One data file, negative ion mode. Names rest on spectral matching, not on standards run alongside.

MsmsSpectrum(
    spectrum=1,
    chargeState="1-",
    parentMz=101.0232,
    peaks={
    101.0232: (321, "C4H5O3- precursor"),
    73.0283: (1000, "C3H5O2- (CO lost)"),
    71.0127: (238, "C3H3O2- (CH2O lost)"),
    59.0125: (361, "C2H3O2- (C2H2O lost)")
}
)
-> Composition C4H5O3-; not identified further. Elutes at 13.1 min. CE 30.

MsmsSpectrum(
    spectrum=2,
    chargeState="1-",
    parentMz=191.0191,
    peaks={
    191.0192: (192, "C6H7O7- precursor"),
    173.0084: (23, "C6H5O6- (H2O lost)"),
    129.0182: (72, "C5H5O4- (CH2O3 lost)"),
    111.0076: (1000, "C5H3O3- (CH4O4 lost)"),
    102.9476: 47,
    87.0075: (369, "C3H3O3- (C3H4O4 lost)"),
    85.0282: (226, "C4H5O2- (C2H2O5 lost)"),
    57.0333: (38, "C3H5O- (C3H2O6 lost)")
}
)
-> [M-H]-, C6H8O7, O=C(O)CC(O)(CC(=O)O)C(=O)O, Citric acid [level 2]. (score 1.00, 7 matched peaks). Elutes at 13.2 min. CE 30.

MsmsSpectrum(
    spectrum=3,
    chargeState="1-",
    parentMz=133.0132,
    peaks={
    133.0134: (298, "C4H5O5- precursor"),
    115.0024: (1000, "C4H3O4- (H2O lost)"),
    90.1201: 87,
    72.9919: (122, "C2HO3- (C2H4O2 lost)"),
    71.0126: (739, "C3H3O2- (CH2O3 lost)")
}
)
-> Composition C4H5O5-; not identified further. Elutes at 13.2 min. CE 30.

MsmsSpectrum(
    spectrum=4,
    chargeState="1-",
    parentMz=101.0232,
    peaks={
    101.0230: (339, "C4H5O3- precursor"),
    73.0283: (1000, "C3H5O2- (CO lost)"),
    59.0124: (383, "C2H3O2- (C2H2O lost)")
}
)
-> Composition C4H5O3-; not identified further. Elutes at 13.2 min. CE 30.

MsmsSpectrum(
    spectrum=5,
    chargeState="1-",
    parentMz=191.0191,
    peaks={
    191.0192: (188, "C6H7O7- precursor"),
    173.0085: (27, "C6H5O6- (H2O lost)"),
    129.0182: (68, "C5H5O4- (CH2O3 lost)"),
    111.0076: (1000, "C5H3O3- (CH4O4 lost)"),
    102.9477: 56,
    87.0075: (353, "C3H3O3- (C3H4O4 lost)"),
    85.0282: (236, "C4H5O2- (C2H2O5 lost)"),
    57.0332: (46, "C3H5O- (C3H2O6 lost)")
}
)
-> [M-H]- of Citric acid (C6H8O7); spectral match. O=C(O)CC(O)(CC(=O)O)C(=O)O. Compound class: Organic acids and derivatives / Carboxylic acids and derivatives. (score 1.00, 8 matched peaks). Elutes at 13.2 min. CE 30.

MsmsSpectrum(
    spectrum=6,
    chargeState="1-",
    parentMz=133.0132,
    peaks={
    133.0135: (339, "C4H5O5- precursor"),
    122.9615: 67,
    115.0026: (1000, "C4H3O4- (H2O lost)"),
    72.9917: (113, "C2HO3- (C2H4O2 lost)"),
    71.0126: (590, "C3H3O2- (CH2O3 lost)"),
    65.9494: 64
}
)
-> Composition C4H5O5-; not identified further. Elutes at 13.2 min. CE 30.

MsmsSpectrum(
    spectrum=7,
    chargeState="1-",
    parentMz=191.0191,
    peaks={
    191.0192: (163, "C6H7O7- precursor"),
    173.0083: (26, "C6H5O6- (H2O lost)"),
    129.0183: (69, "C5H5O4- (CH2O3 lost)"),
    111.0076: (1000, "C5H3O3- (CH4O4 lost)"),
    102.9477: 42,
    87.0075: (386, "C3H3O3- (C3H4O4 lost)"),
    85.0282: (229, "C4H5O2- (C2H2O5 lost)"),
    57.0332: (46, "C3H5O- (C3H2O6 lost)")
}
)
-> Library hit: Citric acid; C6H8O7; [M-H]-; O=C(O)CC(O)(CC(=O)O)C(=O)O. (Carboxylic acids and derivatives). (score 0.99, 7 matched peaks). Elutes at 13.3 min. CE 30.

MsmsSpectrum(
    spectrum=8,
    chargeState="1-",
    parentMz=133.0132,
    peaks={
    133.0132: (351, "C4H5O5- precursor"),
    115.0025: (1000, "C4H3O4- (H2O lost)"),
    72.9923: (83, "C2HO3- (C2H4O2 lost)"),
    71.0126: (658, "C3H3O2- (CH2O3 lost)")
}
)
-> Composition C4H5O5-; not identified further. Elutes at 13.3 min. CE 30.

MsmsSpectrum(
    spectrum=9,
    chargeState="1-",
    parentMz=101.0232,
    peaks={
    101.0231: (493, "C4H5O3- precursor"),
    73.0281: (1000, "C3H5O2- (CO lost)"),
    59.0125: (848, "C2H3O2- (C2H2O lost)")
}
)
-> Composition C4H5O3-; not identified further. Elutes at 13.3 min. CE 30.

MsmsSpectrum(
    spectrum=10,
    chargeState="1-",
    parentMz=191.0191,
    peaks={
    191.0191: (170, "C6H7O7- precursor"),
    129.0183: (65, "C5H5O4- (CH2O3 lost)"),
    111.0076: (1000, "C5H3O3- (CH4O4 lost)"),
    102.9477: 54,
    87.0075: (351, "C3H3O3- (C3H4O4 lost)"),
    85.0283: (225, "C4H5O2- (C2H2O5 lost)"),
    57.0333: (44, "C3H5O- (C3H2O6 lost)")
}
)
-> Neutral formula C6H8O7 ([M-H]-); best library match Citric acid, SMILES O=C(O)CC(O)(CC(=O)O)C(=O)O. Compound class: Organic acids and derivatives > Carboxylic acids and derivatives. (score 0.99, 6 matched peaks). Elutes at 13.3 min. CE 30.

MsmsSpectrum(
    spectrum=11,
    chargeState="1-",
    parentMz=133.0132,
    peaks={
    133.0129: (284, "C4H5O5- precursor"),
    115.0026: (1000, "C4H3O4- (H2O lost)"),
    71.0124: (677, "C3H3O2- (CH2O3 lost)"),
    54.9999: 72
}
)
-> Composition C4H5O5-; not identified further. Elutes at 13.4 min. CE 30.

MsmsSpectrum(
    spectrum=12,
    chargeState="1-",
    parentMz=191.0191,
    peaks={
    191.0190: (179, "C6H7O7- precursor"),
    173.0086: (23, "C6H5O6- (H2O lost)"),
    129.0184: (79, "C5H5O4- (CH2O3 lost)"),
    111.0076: (1000, "C5H3O3- (CH4O4 lost)"),
    102.9477: 36,
    87.0075: (364, "C3H3O3- (C3H4O4 lost)"),
    85.0283: (244, "C4H5O2- (C2H2O5 lost)"),
    57.0332: (41, "C3H5O- (C3H2O6 lost)")
}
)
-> [M-H]-, C6H8O7, O=C(O)CC(O)(CC(=O)O)C(=O)O, Citric acid [level 2]. (Carboxylic acids and derivatives). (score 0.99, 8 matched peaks). Elutes at 13.4 min. CE 30.

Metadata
Organism or sample type: Arabidopsis thaliana
Mass spectrometer: Thermo Q Exactive HF hybrid Orbitrap
Method: HILIC amide, negative mode
Material: plant tissue
Dataset: Arabidopsis Nit1 knockout metabolomics
